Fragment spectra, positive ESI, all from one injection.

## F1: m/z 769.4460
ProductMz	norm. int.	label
70.065	0.49	C4H8N+
72.081	0.23	C4H10N+
171.113	0.14	C8H15N2O2+
183.149	0.19	C10H19N2O+
203.102	1.00	C8H15N2O4+
204.106	0.07
211.144	0.13	C11H19N2O2+
240.134	0.26	C11H18N3O3+
258.144	0.07	C11H20N3O4+
413.239	0.20
ID: Ion C35H61N8O11+, likely [M+H]+ of C35H60N8O11; structure open. Likely class: Polypeptides. RT = 2.3 min

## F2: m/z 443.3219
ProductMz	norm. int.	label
70.065	0.11	C4H8N+
72.081	0.91	C4H10N+
86.096	1.00	C5H12N+
120.081	0.15	C8H10N+
136.076	0.20	C8H10NO+
185.165	0.79	C10H21N2O+
186.168	0.09
213.160	0.77	C11H21N2O2+
214.163	0.09
231.170	0.50	C11H23N2O3+
ID: Ion C22H43N4O5+, likely [M+H]+ of C22H42N4O5; structure open. Likely class: Polypeptides. RT = 2.7 min.
Chance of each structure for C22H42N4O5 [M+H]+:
- CC(C)CC(NC(=O)C(NC(=O)C(CC(C)C)NC(=O)C(N)C(C)C)C(C)C)C(=O)O 0.11
- something else 0.89

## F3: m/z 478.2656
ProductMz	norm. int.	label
70.065	0.24	C4H8N+
72.081	0.89	C4H10N+
86.097	0.87	C5H12N+
120.081	1.00	C8H10N+
136.076	0.47	C8H10NO+
217.097	0.22	C12H13N2O2+
234.124	0.96	C12H16N3O2+
249.160	0.27	C14H21N2O2+
262.118	0.46	C13H16N3O3+
361.187	0.32	C18H25N4O4+
ID: Ion C23H36N5O6+, likely [M+H]+ of C23H35N5O6; structure open. Likely class: Polypeptides. RT = 2.5 min.
Chance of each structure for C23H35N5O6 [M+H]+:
- CC(C)C(NC(=O)C(NC(=O)C(Cc1ccccc1)NC(=O)C(N)CC(N)=O)C(C)C)C(=O)O (in silico) 0.22
- something else 0.78

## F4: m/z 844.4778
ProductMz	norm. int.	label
84.081	0.11	C5H10N+
86.096	0.55	C5H12N+
129.102	0.12	C6H13N2O+
130.086	0.10	C6H12NO2+
147.113	0.18	C6H15N2O2+
200.139	0.15	C9H18N3O2+
201.123	1.00	C9H17N2O3+
226.082	0.21
229.118	0.33	C10H17N2O4+
244.092	0.21	C9H14N3O5+
ID: Ion C37H66N9O13+, likely [M+H]+ of C37H65N9O13; structure open. RT = 2.4 min

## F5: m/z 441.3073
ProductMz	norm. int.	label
70.065	0.67	C4H8N+
71.069	0.03
86.096	0.27	C5H12N+
120.081	0.02
169.133	0.03
199.180	0.09	C11H23N2O+
215.139	1.00	C10H19N2O3+
216.142	0.11
227.175	0.03
229.154	0.05	C11H21N2O3+
ID: Ion C22H41N4O5+, likely [M+H]+ of C22H40N4O5; structure open. Likely class: Polypeptides. RT = 2.5 min.
Chance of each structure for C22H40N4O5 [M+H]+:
- CCC(C)C(NC(=O)C(N)CC(C)C)C(=O)N1CCCC1C(=O)NC(C(=O)O)C(C)C (in silico) 0.04
- CC(C)CC(N)C(=O)NC(CC(C)C)C(=O)N1CCCC1C(=O)NC(C(=O)O)C(C)C (in silico) 0.03
- CCC(C)C(N)C(=O)NC(C(=O)N1CCCC1C(=O)NC(C(=O)O)C(C)C)C(C)CC (in silico) 0.03
- something else 0.90

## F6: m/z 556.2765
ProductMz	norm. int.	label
70.065	0.33	C4H8N+
86.097	1.00	C5H12N+
120.081	0.21	C8H10N+
136.076	0.93	C8H10NO+
177.055	0.16	C10H9O3+
246.076	0.19	C13H12NO4+
249.160	0.33	C14H21N2O2+
263.102	0.20	C13H15N2O4+
277.154	0.14	C15H21N2O3+
280.128	0.26	C13H18N3O4+
ID: Ion C28H38N5O7+, likely [M+H]+ of C28H37N5O7; structure open. Likely class: Polypeptides. RT = 2.4 min.
Chance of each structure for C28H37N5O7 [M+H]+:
- CCC(C)C(N)C(=O)NC(Cc1ccc(O)cc1)C(=O)NC(CC(N)=O)C(=O)NC(Cc1ccccc1)C(=O)O (in silico) 0.12
- something else 0.88

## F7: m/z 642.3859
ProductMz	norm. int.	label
70.065	0.74	C4H8N+
74.060	0.20	C3H8NO+
86.096	1.00	C5H12N+
101.071	0.23	C4H9N2O+
187.108	0.46	C8H15N2O3+
187.144	0.54	C9H19N2O2+
215.139	0.29	C10H19N2O3+
229.155	0.86	C11H21N2O3+
242.150	0.24	C11H20N3O3+
325.187	0.23
ID: Ion C29H52N7O9+, likely [M+H]+ of C29H51N7O9; structure open. Likely class: Carboxylic acids and derivatives. RT = 2.5 min

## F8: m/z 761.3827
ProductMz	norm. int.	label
70.065	0.30	C4H8N+
84.044	0.28	C4H6NO+
86.096	1.00	C5H12N+
101.071	0.50	C4H9N2O+
120.081	0.50	C8H10N+
173.092	0.72	C7H13N2O3+
240.098	0.30	C10H14N3O4+
258.108	0.47	C10H16N3O5+
354.165	0.33	C16H24N3O6+
371.192	0.27
ID: Ion C35H53N8O11+, likely [M+H]+ of C35H52N8O11; structure open. Likely class: Polypeptides. RT = 2.5 min

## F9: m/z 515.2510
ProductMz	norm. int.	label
70.065	0.11	C4H8N+
72.081	0.08	C4H10N+
86.096	0.23	C5H12N+
120.081	1.00	C8H10N+
121.084	0.08
136.076	0.26	C8H10NO+
223.108	0.55	C11H15N2O3+
224.111	0.07
251.102	0.19	C12H15N2O4+
265.154	0.35	C14H21N2O3+
ID: The ion is C26H35N4O7+. Likely class: Polypeptides. RT = 2.5 min

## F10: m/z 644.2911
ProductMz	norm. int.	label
120.081	0.55	C8H10N+
136.076	1.00	C8H10NO+
137.079	0.07
181.061	0.06	C8H9N2O3+
199.071	0.10	C8H11N2O4+
217.082	0.06	C8H13N2O5+
265.154	0.10	C14H21N2O3+
283.143	0.07	C17H19N2O2+
362.135	0.09	C17H20N3O6+
380.145	0.04	C17H22N3O7+
ID: Ion C31H42N5O10+, likely [M+H]+ of C31H41N5O10; structure open. Likely class: Polypeptides. RT = 2.5 min.
Chance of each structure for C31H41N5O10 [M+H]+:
- CC(C)C(NC(=O)C(Cc1ccccc1)NC(=O)C(Cc1ccc(O)cc1)NC(=O)C(CO)NC(=O)C(N)CCC(=O)O)C(=O)O (in silico) 0.21
- something else 0.79

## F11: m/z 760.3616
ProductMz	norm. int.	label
72.081	0.24	C4H10N+
84.044	0.34	C4H6NO+
86.096	0.12	C5H12N+
101.071	1.00	C4H9N2O+
130.065	0.12	C9H8N+
159.092	0.23	C10H11N2+
230.077	0.30	C8H12N3O5+
247.104	0.13
358.136	0.63
544.214	0.19	C24H30N7O8+
ID: Ion C34H50N9O11+, likely [M+H]+ of C34H49N9O11; structure open. Likely class: Polypeptides. RT = 2.6 min.
Chance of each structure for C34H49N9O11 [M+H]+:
- CC(C)C(NC(=O)C(NC(=O)C(Cc1c[nH]c2ccccc12)NC(=O)C(CCC(N)=O)NC(=O)C(CC(=O)O)NC(=O)C(N)CC(N)=O)C(C)C)C(=O)O (in silico) 0.20
- something else 0.80

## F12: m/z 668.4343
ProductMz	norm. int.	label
70.065	0.28	C4H8N+
72.081	0.13	C4H10N+
86.097	0.42	C5H12N+
136.076	0.06	C8H10NO+
147.076	0.25	C5H11N2O3+
185.165	0.31	C10H21N2O+
213.160	0.52	C11H21N2O2+
244.129	1.00	C10H18N3O4+
245.132	0.10
326.243	0.24	C17H32N3O3+
ID: Ion C32H58N7O8+, likely [M+H]+ of C32H57N7O8; structure open. RT = 2.5 min

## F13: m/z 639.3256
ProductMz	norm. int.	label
70.065	0.50	C4H8N+
86.096	0.65	C5H12N+
116.071	1.00	C5H10NO2+
120.081	0.86	C8H10N+
251.139	0.34	C13H19N2O3+
263.139	0.91	C14H19N2O3+
265.154	0.45	C14H21N2O3+
295.164	0.70	C15H23N2O4+
313.175	0.38	C15H25N2O5+
323.160	0.40	C16H23N2O5+
ID: Ion C30H47N4O11+, likely [M+H]+ of C30H46N4O11; structure open. Likely class: Carboxylic acids and derivatives. RT = 2.5 min.
Chance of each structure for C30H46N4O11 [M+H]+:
- CCC(C)C(NC(=O)C(NCC(=O)C(O)C(O)C(O)CO)C(C)O)C(=O)NC(Cc1ccccc1)C(=O)N1CCCC1C(=O)O (in silico) 0.22
- something else 0.78

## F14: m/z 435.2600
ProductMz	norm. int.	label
70.065	0.08	C4H8N+
72.081	0.07	C4H10N+
86.096	1.00	C5H12N+
88.039	0.12	C3H6NO2+
120.081	0.27	C8H10N+
153.018	0.06	C7H5O4+
177.102	0.21	C10H13N2O+
205.097	0.14	C11H13N2O2+
231.170	0.12	C11H23N2O3+
273.075	0.24
ID: Ion C22H35N4O5+, likely [M+H]+ of C22H34N4O5; structure open. Likely class: Polypeptides. RT = 2.7 min

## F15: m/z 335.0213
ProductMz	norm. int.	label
255.065	1.00	C15H11O4+ (SO3 lost)
256.068	0.18
335.021	0.12	precursor
ID: Ion C15H11O7S+, likely [M+H]+ of C15H10O7S; structure open. RT = 2.6 min.
Chance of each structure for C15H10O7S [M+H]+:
- Daidzein 4'-sulfate, O=c1c(-c2ccc(OS(=O)(=O)O)cc2)coc2cc(O)ccc12 0.19
- [3-(4-hydroxyphenyl)-4-oxochromen-7-yl] hydrogen sulfate, O=c1c(-c2ccc(O)cc2)coc2cc(OS(=O)(=O)O)ccc12 0.06
- something else 0.75

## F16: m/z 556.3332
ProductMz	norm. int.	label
70.065	0.31	C4H8N+
72.081	1.00	C4H10N+
86.096	0.56	C5H12N+
110.071	0.11	C5H8N3+
120.081	0.23	C8H10N+
136.076	0.15	C8H10NO+
185.092	0.22	C8H13N2O3+
213.087	0.30	C9H13N2O4+
312.154	0.45	C14H22N3O5+
425.239	0.10	C20H33N4O6+
ID: Ion C26H46N5O8+, likely [M+H]+ of C26H45N5O8; structure open. RT = 2.6 min

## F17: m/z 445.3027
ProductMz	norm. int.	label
70.065	0.10	C4H8N+
72.081	0.30	C4H10N+
86.096	1.00	C5H12N+
110.071	0.11	C5H8N3+
116.071	0.07	C5H10NO2+
142.122	0.07	C8H16NO+
187.144	0.35	C9H19N2O2+
197.129	0.15	C10H17N2O2+
215.139	0.25	C10H19N2O3+
231.170	0.26	C11H23N2O3+
ID: Ion C21H41N4O6+, likely [M+H]+ of C21H40N4O6; structure open. RT = 2.5 min

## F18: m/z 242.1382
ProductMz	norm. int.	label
69.034	0.13	C4H5O+
83.049	0.35	C5H7O+
111.080	0.07	C7H11O+
129.091	0.07	C7H13O2+
139.112	0.75	C9H15O+
140.070	0.06	C7H10NO2+
140.115	0.09
157.086	0.06	C8H13O3+ (C4H7NO lost)
167.107	1.00	C10H15O2+ (C2H5NO2 lost)
168.110	0.13
ID: The ion is C12H20NO4+. Likely class: Carboxylic acids and derivatives. RT = 2.6 min

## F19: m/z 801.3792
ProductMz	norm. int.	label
70.065	0.35	C4H8N+
84.045	0.19	C4H6NO+
86.096	1.00	C5H12N+
101.071	0.21	C4H9N2O+
120.081	0.56	C8H10N+
136.076	0.38	C8H10NO+
223.108	0.83	C11H15N2O3+
242.150	0.30	C11H20N3O3+
251.102	0.52	C12H15N2O4+
437.275	0.18
ID: Ion C37H53N8O12+, likely [M+H]+ of C37H52N8O12; structure open. Likely class: Polypeptides. RT = 2.5 min.
Chance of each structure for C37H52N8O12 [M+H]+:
- CC(C)CC(NC(=O)C(Cc1ccc(O)cc1)NC(=O)C(N)CO)C(=O)NC(CCC(N)=O)C(=O)NCC(=O)NC(Cc1ccccc1)C(=O)NC(CO)C(=O)O (in silico) 0.22
- something else 0.78

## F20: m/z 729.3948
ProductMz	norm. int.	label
70.065	0.77	C4H8N+
86.097	0.44	C5H12N+
120.081	0.45	C8H10N+
169.097	0.48	C8H13N2O2+
195.113	0.18	C10H15N2O2+
234.124	0.23	C12H16N3O2+
266.150	0.30	C13H20N3O3+
359.170	0.17
468.281	1.00	C22H38N5O6+
469.284	0.19
ID: Ion C35H53N8O9+, likely [M+H]+ of C35H52N8O9; structure open. Likely class: Polypeptides. RT = 2.5 min.
Chance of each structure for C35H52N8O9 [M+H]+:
- CC(C)CC(NC(=O)C(C)NC(=O)C1CCCN1C(=O)C1CCCN1C(=O)C(Cc1ccccc1)NC(=O)C(N)CC(N)=O)C(=O)NC(C)C(=O)O (in silico) 0.19
- something else 0.81

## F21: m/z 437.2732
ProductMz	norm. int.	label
70.065	0.05	C4H8N+
72.081	0.05	C4H10N+
86.096	0.11	C5H12N+
120.081	0.07	C8H10N+
140.068	0.10	C5H11NNaO2+
225.121	0.34	C9H18N2NaO3+
278.183	0.07	C13H25N3NaO2+
324.189	0.89	C14H27N3NaO4+
325.192	0.14
437.273	1.00	precursor
ID: Ion C20H38N4NaO5+, likely [M+Na]+ of C20H38N4O5; structure open. Likely class: Polypeptides. RT = 2.5 min

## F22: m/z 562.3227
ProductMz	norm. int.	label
70.065	0.74	C4H8N+
86.096	0.50	C5H12N+
120.081	0.30	C8H10N+
157.097	0.17	C7H13N2O2+
185.092	0.20	C8H13N2O3+
187.107	0.18	C8H15N2O3+
215.139	1.00	C10H19N2O3+
228.134	0.16	C10H18N3O3+
233.165	0.15	C14H21N2O+
302.170	0.28	C13H24N3O5+
ID: Ion C28H44N5O7+, likely [M+H]+ of C28H43N5O7; structure open. Likely class: Polypeptides. RT = 2.5 min

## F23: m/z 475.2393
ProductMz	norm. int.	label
70.065	0.07	C4H8N+
72.081	0.08	C4H10N+
86.096	0.52	C5H12N+
132.102	0.11	C6H14NO2+
183.113	0.09	C9H15N2O2+
201.123	1.00	C9H17N2O3+
202.127	0.09
229.118	0.25	C10H17N2O4+
247.129	0.27	C10H19N2O5+
344.145	0.09	C14H22N3O7+
ID: Ion C20H35N4O9+, likely [M+H]+ of C20H34N4O9; structure open. Likely class: Polypeptides. RT = 2.4 min

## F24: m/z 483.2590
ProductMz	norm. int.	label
72.081	0.14	C4H10N+
86.096	0.03
110.071	0.03
120.081	1.00	C8H10N+
121.084	0.07
219.149	0.30	C13H19N2O+
220.153	0.04
237.123	0.30	C12H17N2O3+
238.127	0.04
247.144	0.14	C14H19N2O2+
ID: The ion is C26H35N4O5+. RT = 2.7 min

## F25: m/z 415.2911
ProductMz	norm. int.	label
72.081	1.00	C4H10N+
86.096	0.51	C5H12N+
132.102	0.09	C6H14NO2+
157.134	0.79	C8H17N2O+
185.128	0.68	C9H17N2O2+
185.164	0.08	C10H21N2O+
186.132	0.06
231.170	0.54	C11H23N2O3+
232.174	0.07
284.196	0.11	C14H26N3O3+
ID: Ion C20H39N4O5+, likely [M+H]+ of C20H38N4O5; structure open. Likely class: Polypeptides. RT = 2.5 min.
Chance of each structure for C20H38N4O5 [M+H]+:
- CCC(C)C(NC(=O)C(NC(=O)C(NC(=O)C(C)N)C(C)CC)C(C)C)C(=O)O (in silico) 0.07
- CCC(C)C(NC(=O)C(C)N)C(=O)NC(C(=O)NC(CC(C)C)C(=O)O)C(C)C (in silico) 0.03
- something else 0.90

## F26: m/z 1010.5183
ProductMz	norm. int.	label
70.065	0.36	C4H8N+
86.097	0.15	C5H12N+
120.081	1.00	C8H10N+
147.113	0.14	C6H15N2O2+
199.107	0.19	C9H15N2O3+
215.139	0.11	C10H19N2O3+
227.103	0.13	C10H15N2O4+
267.149	0.49	C17H19N2O+
295.143	0.22	C18H19N2O2+
373.208	0.24
ID: The ion is C49H72N9O14+. Likely class: Carboxylic acids and derivatives. RT = 2.5 min

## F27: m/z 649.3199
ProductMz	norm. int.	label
70.065	0.46	C4H8N+
86.096	0.12	C5H12N+
120.081	0.18	C8H10N+
173.128	0.59	C8H17N2O2+
187.108	1.00	C8H15N2O3+
188.111	0.08
201.123	0.29	C9H17N2O3+
235.107	0.09	C12H15N2O3+
316.150	0.37	C13H22N3O6+
334.176	0.06	C17H24N3O4+
ID: Ion C30H45N6O10+, likely [M+H]+ of C30H44N6O10; structure open. Likely class: Polypeptides. RT = 2.5 min.
Chance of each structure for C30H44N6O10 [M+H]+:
- CC(C)CC(NC(=O)C(N)CO)C(=O)NC(CC(=O)O)C(=O)NC(Cc1ccccc1)C(=O)N1CCCC1C(=O)NC(C)C(=O)O (in silico) 0.17
- something else 0.83

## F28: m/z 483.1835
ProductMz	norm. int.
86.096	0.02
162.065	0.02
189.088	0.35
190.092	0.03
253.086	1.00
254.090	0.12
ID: Unassigned. RT = 2.6 min

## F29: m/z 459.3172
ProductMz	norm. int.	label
74.060	0.30	C3H8NO+
86.096	1.00	C5H12N+
132.102	0.12	C6H14NO2+
187.144	0.11	C9H19N2O2+
199.180	0.46	C11H23N2O+
215.139	0.13	C10H19N2O3+
227.175	0.20	C12H23N2O2+
233.149	0.55	C10H21N2O4+
234.153	0.06
328.223	0.10	C16H30N3O4+
ID: Ion C22H43N4O6+, likely [M+H]+ of C22H42N4O6; structure open. Likely class: Polypeptides. RT = 2.7 min

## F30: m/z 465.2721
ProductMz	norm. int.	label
72.081	0.52	C4H10N+
86.096	0.52	C5H12N+
120.081	1.00	C8H10N+
136.076	0.18	C8H10NO+
151.039	0.17	C8H7O3+
185.165	0.44	C10H21N2O+
207.113	0.18	C11H15N2O2+
213.160	0.29	C11H21N2O2+
235.107	0.22	C12H15N2O3+
253.118	0.38	C12H17N2O4+
ID: The ion is C23H37N4O6+. Likely class: Polypeptides. RT = 2.4 min

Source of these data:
Species: Mus musculus
Instrument: Q Exactive
Preparation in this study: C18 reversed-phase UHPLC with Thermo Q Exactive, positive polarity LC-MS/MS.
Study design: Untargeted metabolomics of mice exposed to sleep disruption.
Strain: C57BL/6N
Method: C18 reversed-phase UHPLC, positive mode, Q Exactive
Treatment: sleep disruption (group not specified)
Data set: ONR MouseStudy
